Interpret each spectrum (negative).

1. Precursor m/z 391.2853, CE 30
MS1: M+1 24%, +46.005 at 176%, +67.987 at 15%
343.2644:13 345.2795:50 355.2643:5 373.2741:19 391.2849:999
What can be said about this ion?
Ion formula C24H39O4-; adduct and structure open. (p = 1.00). Eluted at 755 s.

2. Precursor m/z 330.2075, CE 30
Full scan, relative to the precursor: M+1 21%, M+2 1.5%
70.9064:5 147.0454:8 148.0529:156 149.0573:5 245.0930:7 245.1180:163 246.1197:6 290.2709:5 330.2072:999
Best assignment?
Best ion formula, uncertain: C20H28NO3-. (p = 0.87). Eluted at 749 s.

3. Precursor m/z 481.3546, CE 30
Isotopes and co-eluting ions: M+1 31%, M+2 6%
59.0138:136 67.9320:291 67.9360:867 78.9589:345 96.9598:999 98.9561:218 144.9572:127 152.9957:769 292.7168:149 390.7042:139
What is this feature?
No confident match or formula. Eluted at 755 s.

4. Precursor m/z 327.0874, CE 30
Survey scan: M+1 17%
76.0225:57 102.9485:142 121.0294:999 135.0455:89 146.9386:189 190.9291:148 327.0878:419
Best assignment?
Fragment formulas: 135.0455 C8H7O2-, 121.0294 C7H5O2-. Ion formula C18H15O6-; adduct and structure open. Possibly formed in the source. (p = 0.98). Eluted at 752 s.

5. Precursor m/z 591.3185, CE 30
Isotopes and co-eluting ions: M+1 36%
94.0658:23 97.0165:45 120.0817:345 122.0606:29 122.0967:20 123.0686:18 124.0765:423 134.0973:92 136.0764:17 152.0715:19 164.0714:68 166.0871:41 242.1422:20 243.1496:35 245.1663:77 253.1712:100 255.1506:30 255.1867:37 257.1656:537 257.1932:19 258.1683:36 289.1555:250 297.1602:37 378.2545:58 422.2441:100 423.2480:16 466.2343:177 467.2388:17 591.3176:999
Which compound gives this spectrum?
Ion formula C33H43N4O6-; adduct and structure open. Likely class: Tetrapyrroles and derivatives. (p = 0.99). Eluted at 751 s.

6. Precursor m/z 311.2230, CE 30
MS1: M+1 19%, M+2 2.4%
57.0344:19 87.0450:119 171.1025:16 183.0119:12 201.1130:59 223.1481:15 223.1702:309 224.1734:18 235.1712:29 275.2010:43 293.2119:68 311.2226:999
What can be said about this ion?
Ion formula C18H31O4-; adduct and structure open. Likely class: Fatty Acyls. (p = 1.00). Eluted at 749 s.

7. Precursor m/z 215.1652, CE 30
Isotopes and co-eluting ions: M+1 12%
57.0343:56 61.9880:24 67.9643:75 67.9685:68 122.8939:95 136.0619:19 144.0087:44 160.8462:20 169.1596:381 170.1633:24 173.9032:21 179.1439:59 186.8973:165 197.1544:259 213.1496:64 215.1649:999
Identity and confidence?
Fragments: 197.1544 C12H21O2-, 179.1439 C12H19O-, 169.1596 C11H21O-. Ion formula C12H23O3-; adduct and structure open. (p = 1.00). Eluted at 750 s.

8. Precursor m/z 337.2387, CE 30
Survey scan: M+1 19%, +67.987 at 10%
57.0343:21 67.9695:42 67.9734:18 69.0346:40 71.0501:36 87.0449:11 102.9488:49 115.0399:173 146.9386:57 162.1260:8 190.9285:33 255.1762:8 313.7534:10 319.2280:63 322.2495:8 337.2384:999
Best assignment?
Fragments: 319.2280 C20H31O3-, 115.0399 C5H7O3-. Likely formula C20H34O4 ([M-H]-, ion C20H33O4-). (p = 0.97). Eluted at 753 s.

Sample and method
MS platform: Thermo Scientific Q Exactive Plus
Accession: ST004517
